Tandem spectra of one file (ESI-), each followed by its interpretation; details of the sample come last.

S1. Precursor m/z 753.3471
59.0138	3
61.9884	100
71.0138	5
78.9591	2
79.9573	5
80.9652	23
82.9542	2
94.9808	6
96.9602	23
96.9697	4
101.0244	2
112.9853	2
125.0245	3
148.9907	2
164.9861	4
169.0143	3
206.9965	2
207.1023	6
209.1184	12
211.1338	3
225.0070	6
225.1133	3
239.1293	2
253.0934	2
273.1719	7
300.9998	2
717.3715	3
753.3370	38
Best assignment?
No confident match or formula. CE 27.5.

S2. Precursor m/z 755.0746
123.0089	2
125.0246	2
145.0295	2
147.0454	3
161.0245	2
163.0407	2
173.0244	3
175.0403	4
189.0198	1
190.0273	2
191.0350	10	C10H7O4-
203.0354	5	C11H7O4-
217.0146	5
219.0301	5	C11H7O5-
231.0301	5	C12H7O5-
245.0092	6
247.0249	100	C12H7O6-
248.0284	7
249.0404	10	C12H9O6-
273.0043	16
275.0199	2
291.0149	52	C13H7O8-
292.0179	4
300.9993	13
393.0484	2
453.0670	7
463.0540	2
755.0740	3	C33H23O21- (precursor)
Annotation?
Likely formula C33H24O21 ([M-H]-, ion C33H23O21-). CE 27.5.

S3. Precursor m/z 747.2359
59.0139	5	C2H3O2-
71.0140	5	C3H3O2-
85.0296	2
89.0245	3
95.0140	1
96.9602	18
101.0246	3
107.0138	4
108.0217	2
109.0297	6	C6H5O2-
111.0089	1
113.0246	3
119.0349	1
123.0090	7
125.0246	17	C6H5O3-
139.0039	3
140.0115	1
141.0194	1
151.0038	7
168.0062	2
169.0144	26	C7H5O5-
170.0184	1
313.0569	9	C13H13O9-
323.1349	12	C13H23O9-
423.0936	100	C19H19O11-
424.0970	11
Identity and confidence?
Ion formula C32H43O20-; adduct and structure open. CE 27.5.

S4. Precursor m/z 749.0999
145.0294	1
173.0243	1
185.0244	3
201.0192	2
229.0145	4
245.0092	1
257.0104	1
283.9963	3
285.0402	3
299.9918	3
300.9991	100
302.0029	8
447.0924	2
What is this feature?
Likely formula C35H26O19 ([M-H]-, ion C35H25O19-). CE 27.5.

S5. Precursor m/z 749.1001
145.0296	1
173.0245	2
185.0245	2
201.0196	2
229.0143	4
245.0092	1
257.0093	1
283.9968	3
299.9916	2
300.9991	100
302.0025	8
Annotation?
Likely formula C35H26O19 ([M-H]-, ion C35H25O19-). CE 27.5.

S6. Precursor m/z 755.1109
93.0347	16	C6H5O-
95.0141	4	C5H3O2-
96.9602	3
97.0297	3
107.0141	5
111.0091	3
123.0091	14
125.0246	77	C6H5O3-
137.0246	31	C7H5O3-
139.0037	5
151.0039	3
161.0241	3
166.9987	4
168.0067	5
169.0144	100	C7H5O5-
179.0350	8	C9H7O4-
193.0140	4
285.0416	3
295.0451	3
415.0672	4	C20H15O10-
433.0779	26	C20H17O11-
434.0801	3
541.0991	10	C26H21O13-
585.0892	54	C27H21O15-
586.0919	9
593.1291	3
603.0990	9	C27H23O16-
755.1107	21	C34H27O20- (precursor)
Best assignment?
Ion formula C34H27O20-; adduct and structure open. CE 27.5.

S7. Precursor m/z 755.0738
123.0088	2
125.0248	3
145.0294	2
147.0449	3
161.0246	2
163.0403	2
173.0243	2
175.0397	3
189.0195	2
190.0275	2
191.0354	10	C10H7O4-
201.0195	2
203.0355	5	C11H7O4-
217.0143	6
219.0302	5	C11H7O5-
231.0300	5	C12H7O5-
245.0092	7
247.0249	100	C12H7O6-
248.0285	6
249.0404	9	C12H9O6-
273.0043	15
275.0206	2
291.0150	52	C13H7O8-
292.0186	4
300.9992	13
393.0475	2
453.0660	6
755.0731	3	C33H23O21- (precursor)
What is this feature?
Likely formula C33H24O21 ([M-H]-, ion C33H23O21-). Class: Tannins. CE 27.5.

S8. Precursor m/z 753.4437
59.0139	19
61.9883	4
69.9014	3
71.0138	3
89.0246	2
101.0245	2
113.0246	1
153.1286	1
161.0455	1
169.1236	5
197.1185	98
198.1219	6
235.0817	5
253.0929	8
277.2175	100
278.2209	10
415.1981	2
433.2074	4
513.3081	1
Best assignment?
Unknown. CE 27.5.

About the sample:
Organism listed for the study: Punica granatum
Mass spectrometer: Q Exactive
Title: Reference metabolome of Punica granatum, several tissues, redundant spectra removed
